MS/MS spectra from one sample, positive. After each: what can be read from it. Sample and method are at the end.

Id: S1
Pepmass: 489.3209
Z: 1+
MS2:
> 95.0856 ... 45 C7H11+
> 105.0699 ... 26 C8H9+
> 107.0855 ... 33 C8H11+
> 119.0855 ... 50 C9H11+
> 121.1011 ... 38 C9H13+
> 133.1011 ... 40 C10H13+
> 145.1011 ... 42 C11H13+
> 147.1167 ... 42 C11H15+
> 149.1326 ... 36 C11H17+
> 159.1170 ... 44 C12H15+
> 161.1325 ... 55 C12H17+
> 173.1325 ... 76 C13H17+
> 175.1481 ... 82 C13H19+
> 187.1480 ... 70 C14H19+
> 191.1429 ... 100
> 193.1586 ... 62 C13H21O+
> 209.1533 ... 30
> 407.2946 ... 46 C28H39O2+ (CH6O4 lost)
END
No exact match. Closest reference: ilexgeninA, CC1CCC2(C(=O)O)CCC3(C)C(=CCC4C5(C)CCC(O)C(C)(C(=O)O)C5CCC43C)C2C1(C)O ([M+H]+ 503.3367), shifted by -14.0157 (-CH2). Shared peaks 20, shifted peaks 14. Ion C29H45O6+, neutral C29H44O6. The link is tentative. RT 4.0 min.

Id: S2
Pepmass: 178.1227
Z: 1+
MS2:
> 58.0656 ... 20 C3H8N+
> 59.0691 ... 1
> 59.0735 ... 2
> 88.0217 ... 1
> 91.0543 ... 11 C7H7+ (C4H9NO lost)
> 92.0577 ... 1
> 119.0492 ... 47 C8H7O+ (C3H9N lost)
> 120.0525 ... 4
> 128.9506 ... 1
> 145.0284 ... 1
> 178.1227 ... 100 precursor
END
Composition C11H16NO+; not identified further. Likely class: Benzene and substituted derivatives. Estimated probability 1.00. RT 4.0 min.
Structure candidates for C11H16NO [M]+, most likely first: (3-formylphenyl)methyl-trimethylazanium, C[N+](C)(C)Cc1cccc(C=O)c1, p=0.34; (2-formylphenyl)methyl-trimethylazanium, C[N+](C)(C)Cc1ccccc1C=O, p=0.27; trimethyl(phenacyl)azanium, C[N+](C)(C)CC(=O)c1ccccc1, p=0.16; (4-formylphenyl)methyl-trimethylazanium, C[N+](C)(C)Cc1ccc(C=O)cc1, p=0.04; not listed, p=0.19

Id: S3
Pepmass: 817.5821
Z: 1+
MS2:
> 81.0701 ... 5 C6H9+
> 105.0699 ... 6 C8H9+
> 133.1011 ... 6 C10H13+
> 135.1170 ... 4 C10H15+
> 145.1013 ... 6 C11H13+
> 147.1169 ... 7 C11H15+
> 159.1169 ... 22 C12H15+
> 161.1324 ... 9 C12H17+
> 173.1327 ... 7 C13H17+
> 199.1483 ... 5 C15H19+
> 213.1640 ... 6 C16H21+
> 319.2421 ... 5 C24H31+
> 337.2523 ... 17 C24H33O+
> 355.2634 ... 100 C24H35O2+
> 356.2668 ... 22
> 373.2740 ... 63 C24H37O3+
> 374.2773 ... 16
> 391.2844 ... 17 C24H39O4+
END
Composition C48H81O10+; not identified further. Likely class: Steroids and steroid derivatives. Estimated probability 1.00. RT 4.1 min.
Structure candidates for C24H40O5 [2M+H]+, most likely first: Muricholic acid, CC(CCC(=O)O)C1CCC2C3C(O)C(O)C4CC(O)CCC4(C)C3CCC12C, p=0.30; not listed, p=0.70

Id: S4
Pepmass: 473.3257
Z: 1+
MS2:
> 81.0701 ... 38 C6H9+
> 95.0856 ... 75 C7H11+
> 107.0856 ... 59 C8H11+
> 109.1013 ... 45 C8H13+
> 119.0855 ... 55 C9H11+
> 121.1011 ... 41 C9H13+
> 133.1012 ... 65 C10H13+
> 145.1013 ... 49 C11H13+
> 147.1170 ... 57 C11H15+
> 159.1169 ... 53 C12H15+
> 161.1323 ... 47 C12H17+
> 173.1326 ... 62 C13H17+
> 175.1483 ... 57 C13H19+
> 187.1481 ... 64 C14H19+
> 189.1638 ... 40 C14H21+
> 431.2768 ... 100
> 432.2805 ... 40
> 473.3295 ... 40 precursor
END
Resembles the [M+H]+ spectrum of ilexgeninA (CC1CCC2(C(=O)O)CCC3(C)C(=CCC4C5(C)CCC(O)C(C)(C(=O)O)C5CCC43C)C2C1(C)O, m/z 503.3367); the precursor differs by -CH2O. (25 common, 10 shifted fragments) That gives C29H44O5 ([M+H]+). The formula is firmer than the structure. RT 4.1 min.

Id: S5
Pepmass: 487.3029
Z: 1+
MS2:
> 81.0700 ... 48 C6H9+
> 95.0855 ... 77 C7H11+
> 105.0700 ... 41 C8H9+
> 107.0858 ... 56 C8H11+
> 119.0855 ... 53 C9H11+
> 121.1012 ... 63 C9H13+
> 133.1012 ... 52 C10H13+
> 145.1012 ... 60 C11H13+
> 147.1169 ... 44 C11H15+
> 159.1167 ... 72 C12H15+
> 161.1324 ... 67 C12H17+
> 171.1178 ... 45 C13H15+
> 173.1324 ... 79 C13H17+
> 175.1481 ... 39 C13H19+
> 185.1328 ... 45 C14H17+
> 187.1483 ... 100 C14H19+
> 199.1481 ... 55 C15H19+
> 423.2874 ... 49 C28H39O3+ (CH2O2 + H2O lost)
END
Level 3: related to the [M+H]+ ion of ilexgeninA, CC1CCC2(C(=O)O)CCC3(C)C(=CCC4C5(C)CCC(O)C(C)(C(=O)O)C5CCC43C)C2C1(C)O, with -CH4 (-16.0313 Da). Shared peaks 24, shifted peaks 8. Ion C29H43O6+, neutral C29H42O6. The link is tentative. RT 4.1 min.

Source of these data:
Organism or sample type: Mus musculus
Acquired on: Q Exactive
Preparation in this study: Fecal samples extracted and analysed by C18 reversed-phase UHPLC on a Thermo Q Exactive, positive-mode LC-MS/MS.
Method: C18 RP UHPLC, Q Exactive, positive mode
Material: feces
Treatment: control (no sleep disruption)
Medium: regular chow diet
Strain: C57BL/6N
Latitude and longitude as deposited: 42.06 N, 87.67 W
Time: day 2 of sleep disruption
Title: ONR MouseStudy
